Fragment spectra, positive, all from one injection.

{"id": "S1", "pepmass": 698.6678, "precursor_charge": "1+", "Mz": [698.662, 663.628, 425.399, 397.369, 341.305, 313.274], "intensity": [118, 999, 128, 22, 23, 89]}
Ion formula probably C43H88NO5+. Observed at 573 s.
Annotated peaks: 313.274 = C19H37O3+; 425.399 = C27H53O3+; 663.628 = C43H83O4+; 698.662 = precursor

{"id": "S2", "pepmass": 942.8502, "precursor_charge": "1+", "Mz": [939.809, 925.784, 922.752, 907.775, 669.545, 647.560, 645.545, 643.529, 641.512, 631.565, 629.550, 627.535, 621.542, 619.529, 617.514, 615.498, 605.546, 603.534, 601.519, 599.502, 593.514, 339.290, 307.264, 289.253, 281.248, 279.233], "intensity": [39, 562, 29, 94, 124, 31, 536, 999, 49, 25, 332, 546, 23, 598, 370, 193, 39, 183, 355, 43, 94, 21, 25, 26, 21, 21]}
triacylglycerol; TG 57:4; C60H108O6; [M+NH4]+. Only the total of carbons and double bonds is known. Observed at 574 s.
Annotated peaks: 593.514 = C37H69O5+; 599.502 = C39H67O4+; 601.519 = C39H69O4+; 603.534 = C39H71O4+; 615.498 = C39H67O5+; 617.514 = C39H69O5+; 619.529 = C39H71O5+; 627.535 = C41H71O4+; 629.550 = C41H73O4+; 643.529 = C41H71O5+; 645.545 = C41H73O5+

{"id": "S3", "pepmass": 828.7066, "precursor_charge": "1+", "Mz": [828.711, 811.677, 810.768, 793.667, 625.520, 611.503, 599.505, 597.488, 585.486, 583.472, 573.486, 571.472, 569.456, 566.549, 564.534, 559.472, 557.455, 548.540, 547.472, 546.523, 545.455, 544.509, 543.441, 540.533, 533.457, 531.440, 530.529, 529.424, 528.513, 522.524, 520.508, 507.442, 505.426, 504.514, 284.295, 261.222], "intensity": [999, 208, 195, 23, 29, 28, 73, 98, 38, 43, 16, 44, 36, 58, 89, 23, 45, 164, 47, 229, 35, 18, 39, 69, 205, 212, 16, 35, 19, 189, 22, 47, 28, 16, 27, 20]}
Composition C52H94NO6+; not identified further. Class: Glycerolipids. Observed at 573 s.
Annotated peaks: 261.222 = C18H29O+; 284.295 = C18H38NO+; 504.514 = C34H66NO+; 505.426 = C32H57O4+; 507.442 = C32H59O4+; 520.508 = C34H66NO2+; 522.524 = C34H68NO2+; 528.513 = C36H66NO+; 529.424 = C34H57O4+; 530.529 = C36H68NO+; 531.440 = C34H59O4+; 533.457 = C34H61O4+; 540.533 = C34H70NO3+; 543.441 = C35H59O4+; 544.509 = C36H66NO2+; 545.455 = C35H61O4+; 546.523 = C36H68NO2+; 547.472 = C35H63O4+; 548.540 = C36H70NO2+; 557.455 = C36H61O4+; 559.472 = C36H63O4+; 564.534 = C36H70NO3+; 566.549 = C36H72NO3+; 569.456 = C37H61O4+; 571.472 = C37H63O4+; 573.486 = C37H65O4+; 583.472 = C38H63O4+; 585.486 = C38H65O4+; 597.488 = C39H65O4+; 599.505 = C39H67O4+; 611.503 = C40H67O4+; 625.520 = C41H69O4+; 828.711 = precursor

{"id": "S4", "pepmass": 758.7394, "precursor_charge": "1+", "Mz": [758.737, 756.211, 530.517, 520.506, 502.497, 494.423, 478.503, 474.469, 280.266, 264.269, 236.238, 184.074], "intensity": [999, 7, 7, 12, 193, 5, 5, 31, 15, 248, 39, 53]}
The ion is best explained as C50H96NO3+. Observed at 573 s.
Annotated peaks: 236.238 = C16H30N+; 264.269 = C18H34N+; 280.266 = C18H34NO+; 474.469 = C32H60NO+; 502.497 = C34H64NO+; 758.737 = precursor

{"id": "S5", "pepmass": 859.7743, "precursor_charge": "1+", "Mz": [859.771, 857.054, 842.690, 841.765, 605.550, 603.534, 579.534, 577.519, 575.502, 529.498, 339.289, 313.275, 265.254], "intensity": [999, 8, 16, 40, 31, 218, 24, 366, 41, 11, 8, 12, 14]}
C55H103O6+; most likely C55H102O6 as [M+H]+. No structure assigned. Class: Glycerolipids. Observed at 573 s.
Annotated peaks: 575.502 = C37H67O4+; 577.519 = C37H69O4+; 579.534 = C37H71O4+; 603.534 = C39H71O4+; 605.550 = C39H73O4+; 841.765 = C55H101O5+; 859.771 = precursor

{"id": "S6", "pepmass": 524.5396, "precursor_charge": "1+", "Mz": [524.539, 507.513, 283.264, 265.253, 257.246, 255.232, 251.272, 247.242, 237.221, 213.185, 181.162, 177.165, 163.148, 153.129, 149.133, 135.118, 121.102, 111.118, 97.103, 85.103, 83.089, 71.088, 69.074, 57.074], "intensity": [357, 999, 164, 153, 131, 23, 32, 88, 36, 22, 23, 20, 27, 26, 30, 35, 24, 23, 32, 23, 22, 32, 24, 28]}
Composition C34H70NO2+; not identified further. Class: Fatty Acyls. Observed at 575 s.
Annotated peaks: 247.242 = C18H31+; 265.253 = C18H33O+; 283.264 = C18H35O2+; 507.513 = C34H67O2+; 524.539 = precursor

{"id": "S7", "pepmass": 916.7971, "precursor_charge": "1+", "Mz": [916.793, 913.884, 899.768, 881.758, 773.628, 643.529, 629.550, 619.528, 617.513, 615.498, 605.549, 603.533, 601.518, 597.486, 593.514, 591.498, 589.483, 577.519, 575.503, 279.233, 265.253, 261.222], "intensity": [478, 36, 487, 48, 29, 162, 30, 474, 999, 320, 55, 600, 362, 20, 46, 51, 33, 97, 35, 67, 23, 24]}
C57H106NO7+; most likely C57H102O7 as [M+NH4]+. No structure assigned. Class: Glycerolipids. Observed at 574 s.
Annotated peaks: 279.233 = C18H31O2+; 577.519 = C37H69O4+; 591.498 = C37H67O5+; 593.514 = C37H69O5+; 601.518 = C39H69O4+; 603.533 = C39H71O4+; 605.549 = C39H73O4+; 615.498 = C39H67O5+; 617.513 = C39H69O5+; 619.528 = C39H71O5+; 643.529 = C41H71O5+; 881.758 = C57H101O6+; 899.768 = C57H103O7+; 916.793 = precursor

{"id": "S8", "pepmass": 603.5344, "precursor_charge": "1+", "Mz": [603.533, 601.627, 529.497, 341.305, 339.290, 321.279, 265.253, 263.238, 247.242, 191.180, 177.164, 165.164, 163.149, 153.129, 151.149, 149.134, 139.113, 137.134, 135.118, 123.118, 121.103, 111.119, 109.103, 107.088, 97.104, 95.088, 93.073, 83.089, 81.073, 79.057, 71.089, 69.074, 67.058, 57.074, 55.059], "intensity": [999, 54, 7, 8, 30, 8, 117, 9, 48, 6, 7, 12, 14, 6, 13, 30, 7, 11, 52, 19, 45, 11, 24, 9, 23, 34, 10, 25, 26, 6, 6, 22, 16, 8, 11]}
Composition C39H71O4+; not identified further. Class: Glycerolipids. Observed at 575 s.
Annotated peaks: 135.118 = C10H15+; 137.134 = C10H17+; 139.113 = C9H15O+; 149.134 = C11H17+; 151.149 = C11H19+; 153.129 = C10H17O+; 163.149 = C12H19+; 165.164 = C12H21+; 177.164 = C13H21+; 191.180 = C14H23+; 247.242 = C18H31+; 263.238 = C18H31O+; 265.253 = C18H33O+; 321.279 = C21H37O2+; 339.290 = C21H39O3+; 341.305 = C21H41O3+; 529.497 = C36H65O2+; 603.533 = precursor

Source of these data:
Source: Homo sapiens
Sample: material: white subcutaneous adipose tissue; method: QTOF positive mode
Project: Metabolomics Workbench ST000662 - GNPS - Lipidomics of hormone-sensitive lipase variants
Repository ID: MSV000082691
